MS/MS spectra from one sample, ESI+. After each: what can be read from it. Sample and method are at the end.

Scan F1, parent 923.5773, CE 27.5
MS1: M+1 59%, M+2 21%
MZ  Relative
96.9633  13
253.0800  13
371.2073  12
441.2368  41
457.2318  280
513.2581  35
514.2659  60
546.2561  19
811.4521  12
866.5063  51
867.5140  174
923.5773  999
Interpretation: No annotation. RT 5.6 min.

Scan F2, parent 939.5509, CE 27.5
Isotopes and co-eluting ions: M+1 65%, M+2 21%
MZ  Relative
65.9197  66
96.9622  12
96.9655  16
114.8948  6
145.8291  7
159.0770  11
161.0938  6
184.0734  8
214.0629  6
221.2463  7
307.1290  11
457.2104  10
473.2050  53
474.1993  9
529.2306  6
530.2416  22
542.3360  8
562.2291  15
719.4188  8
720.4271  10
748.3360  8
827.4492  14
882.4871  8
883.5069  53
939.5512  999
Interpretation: Not annotated. RT 5.6 min.

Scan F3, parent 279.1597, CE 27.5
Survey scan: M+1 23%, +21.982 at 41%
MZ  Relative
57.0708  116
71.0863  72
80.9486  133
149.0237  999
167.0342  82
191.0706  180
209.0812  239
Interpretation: C16H23O4+; most likely C16H22O4 as [M+H]+. No structure assigned. Class: Benzene and substituted derivatives. RT 5.6 min.
Annotated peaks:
- 57.0708 = C4H9+
- 71.0863 = C5H11+
- 149.0237 = C8H5O3+ (C8H18O lost)
- 167.0342 = C8H7O4+ (C8H16 lost)
- 191.0706 = C11H11O3+ (C5H12O lost)
- 209.0812 = C11H13O4+ (C5H10 lost)
Possible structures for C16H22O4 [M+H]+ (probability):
- 0.06 2-O-pentan-2-yl 1-O-propyl benzene-1,2-dicarboxylate, CCCOC(=O)c1ccccc1C(=O)OC(C)CCC
- 0.04 Dibutyl phthalate, CCCCOC(=O)c1ccccc1C(=O)OCCCC
- 0.03 Diisobutyl phthalate, CC(C)COC(=O)c1ccccc1C(=O)OCC(C)C
- 0.87 not listed

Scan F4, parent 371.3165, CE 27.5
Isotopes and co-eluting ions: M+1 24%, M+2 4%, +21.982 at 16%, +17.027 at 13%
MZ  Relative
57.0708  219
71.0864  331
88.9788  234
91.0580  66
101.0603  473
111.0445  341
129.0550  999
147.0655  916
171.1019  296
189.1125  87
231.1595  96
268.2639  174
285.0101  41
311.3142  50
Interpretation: Tentative: Di(2-ethylhexyl) adipate (C22H42O4, [M+H]+), C(CCCC(=O)OCC(CC)CCCC)C(=O)OCC(CC)CCCC, or a close isomer. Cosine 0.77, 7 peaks. RT 5.7 min.
Annotated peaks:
- 57.0708 = C4H9+
- 71.0864 = C5H11+
- 101.0603 = C5H9O2+
- 111.0445 = C6H7O2+
- 129.0550 = C6H9O3+
- 147.0655 = C6H11O4+

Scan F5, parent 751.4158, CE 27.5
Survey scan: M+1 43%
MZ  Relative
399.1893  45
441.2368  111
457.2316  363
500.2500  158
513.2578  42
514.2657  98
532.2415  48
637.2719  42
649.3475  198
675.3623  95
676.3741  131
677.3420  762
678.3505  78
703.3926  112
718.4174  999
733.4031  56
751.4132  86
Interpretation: No annotation. RT 5.7 min.

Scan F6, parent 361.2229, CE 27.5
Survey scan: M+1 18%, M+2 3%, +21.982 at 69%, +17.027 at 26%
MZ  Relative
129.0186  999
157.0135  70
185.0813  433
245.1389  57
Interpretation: C18H32O7, seen as [M+H]+. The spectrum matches Tributyl citrate, C(C)CCOC(=O)C(O)(CC(=O)OCCCC)CC(=O)OCCCC (MSI level 2). RT 5.8 min.
Annotated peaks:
- 129.0186 = C5H5O4+
- 157.0135 = C6H5O5+
- 185.0813 = C9H13O4+ (C9H20O3 lost)

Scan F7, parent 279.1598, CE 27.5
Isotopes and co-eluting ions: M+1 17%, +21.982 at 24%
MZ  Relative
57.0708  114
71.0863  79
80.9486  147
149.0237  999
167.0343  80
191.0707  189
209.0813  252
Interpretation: C16H23O4+; most likely C16H22O4 as [M+H]+. No structure assigned. RT 5.8 min.
Annotated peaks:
- 57.0708 = C4H9+
- 71.0863 = C5H11+
- 149.0237 = C8H5O3+ (C8H18O lost)
- 167.0343 = C8H7O4+ (C8H16 lost)
- 191.0707 = C11H11O3+ (C5H12O lost)
- 209.0813 = C11H13O4+ (C5H10 lost)
Possible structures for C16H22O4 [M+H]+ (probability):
- 0.06 2-O-pentan-2-yl 1-O-propyl benzene-1,2-dicarboxylate, CCCOC(=O)c1ccccc1C(=O)OC(C)CCC
- 0.04 Dibutyl phthalate, CCCCOC(=O)c1ccccc1C(=O)OCCCC
- 0.03 Diisobutyl phthalate, CC(C)COC(=O)c1ccccc1C(=O)OCC(C)C
- 0.87 not listed

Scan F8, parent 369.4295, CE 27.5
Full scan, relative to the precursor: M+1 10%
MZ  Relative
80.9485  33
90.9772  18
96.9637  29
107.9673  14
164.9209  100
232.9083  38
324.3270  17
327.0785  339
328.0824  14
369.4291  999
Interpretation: Not annotated. RT 5.8 min.

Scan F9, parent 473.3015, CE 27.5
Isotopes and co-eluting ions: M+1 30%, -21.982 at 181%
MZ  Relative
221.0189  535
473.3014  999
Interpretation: Unknown. RT 5.8 min.

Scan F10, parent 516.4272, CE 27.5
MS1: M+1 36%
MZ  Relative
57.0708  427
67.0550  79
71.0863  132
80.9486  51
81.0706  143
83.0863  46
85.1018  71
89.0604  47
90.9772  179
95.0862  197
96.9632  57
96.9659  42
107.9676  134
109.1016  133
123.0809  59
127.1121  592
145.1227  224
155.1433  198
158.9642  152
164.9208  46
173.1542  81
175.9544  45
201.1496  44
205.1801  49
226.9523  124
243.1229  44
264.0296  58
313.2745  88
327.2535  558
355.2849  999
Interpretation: C29H58NO6+; most likely C29H54O6 as [M+NH4]+. No structure assigned. RT 5.8 min.
Annotated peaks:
- 57.0708 = C4H9+
- 67.0550 = C5H7+
- 71.0863 = C5H11+
- 81.0706 = C6H9+
- 83.0863 = C6H11+
- 85.1018 = C6H13+
- 95.0862 = C7H11+
- 109.1016 = C8H13+
- 123.0809 = C8H11O+
- 127.1121 = C8H15O+
- 145.1227 = C8H17O2+
- 155.1433 = C10H19O+
- 173.1542 = C10H21O2+
- 201.1496 = C11H21O3+
- 205.1801 = C11H25O3+
- 243.1229 = C12H19O5+
- 313.2745 = C19H37O3+
- 327.2535 = C19H35O4+ (C10H23NO2 lost)
- 355.2849 = C21H39O4+ (C8H19NO2 lost)

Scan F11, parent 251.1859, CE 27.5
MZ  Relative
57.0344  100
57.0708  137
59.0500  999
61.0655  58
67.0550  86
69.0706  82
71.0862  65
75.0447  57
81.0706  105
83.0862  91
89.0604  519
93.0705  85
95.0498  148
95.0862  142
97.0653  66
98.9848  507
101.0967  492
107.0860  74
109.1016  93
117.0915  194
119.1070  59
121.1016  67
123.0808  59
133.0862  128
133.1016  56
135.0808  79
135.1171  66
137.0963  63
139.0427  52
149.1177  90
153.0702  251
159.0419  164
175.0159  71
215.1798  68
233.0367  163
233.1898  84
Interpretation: C12H27O5+; most likely C12H26O5 as [M+H]+. No structure assigned. RT 5.8 min.
Annotated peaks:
- 57.0344 = C3H5O+ (C9H22O4 lost)
- 57.0708 = C4H9+ (C8H18O5 lost)
- 59.0500 = C3H7O+ (C9H20O4 lost)
- 61.0655 = C3H9O+ (C9H18O4 lost)
- 67.0550 = C5H7+ (C7H20O5 lost)
- 69.0706 = C5H9+ (C7H18O5 lost)
- 71.0862 = C5H11+ (C7H16O5 lost)
- 75.0447 = C3H7O2+ (C9H20O3 lost)
- 81.0706 = C6H9+ (C6H18O5 lost)
- 83.0862 = C6H11+ (C6H16O5 lost)
- 89.0604 = C4H9O2+ (C8H18O3 lost)
- 93.0705 = C7H9+ (C5H18O5 lost)
- 95.0498 = C6H7O+ (C6H20O4 lost)
- 95.0862 = C7H11+ (C5H16O5 lost)
- 97.0653 = C6H9O+ (C6H18O4 lost)
- 101.0967 = C6H13O+ (C6H14O4 lost)
- 107.0860 = C8H11+ (C4H16O5 lost)
- 109.1016 = C8H13+ (C4H14O5 lost)
- 117.0915 = C6H13O2+ (C6H14O3 lost)
- 119.1070 = C6H15O2+ (C6H12O3 lost)
- 121.1016 = C9H13+ (C3H14O5 lost)
- 123.0808 = C8H11O+ (C4H16O4 lost)
- 133.0862 = C6H13O3+ (C6H14O2 lost)
- 133.1016 = C10H13+ (C2H14O5 lost)
- 135.0808 = C9H11O+ (C3H16O4 lost)
- 135.1171 = C10H15+ (C2H12O5 lost)
- 137.0963 = C9H13O+ (C3H14O4 lost)
- 149.1177 = C7H17O3+ (C5H10O2 lost)

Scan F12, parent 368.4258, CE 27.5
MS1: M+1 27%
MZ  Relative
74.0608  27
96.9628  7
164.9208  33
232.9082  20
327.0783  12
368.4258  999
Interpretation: No annotation. RT 5.9 min.

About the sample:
Organism or sample type: Homo sapiens
Instrument: Thermo Q Exactive Orbitrap
Study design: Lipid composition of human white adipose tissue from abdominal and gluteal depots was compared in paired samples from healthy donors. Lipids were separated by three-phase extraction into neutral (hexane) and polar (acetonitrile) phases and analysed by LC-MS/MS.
Sample metadata: clinical group: healthy; material: adipose tissue; extract: acetonitrile phase (polar lipids); chromatography: Reversed phase; Thermo Accucore C18 (150 x 2.1mm,2.6um); sample source: Abdominal WAT
Dataset: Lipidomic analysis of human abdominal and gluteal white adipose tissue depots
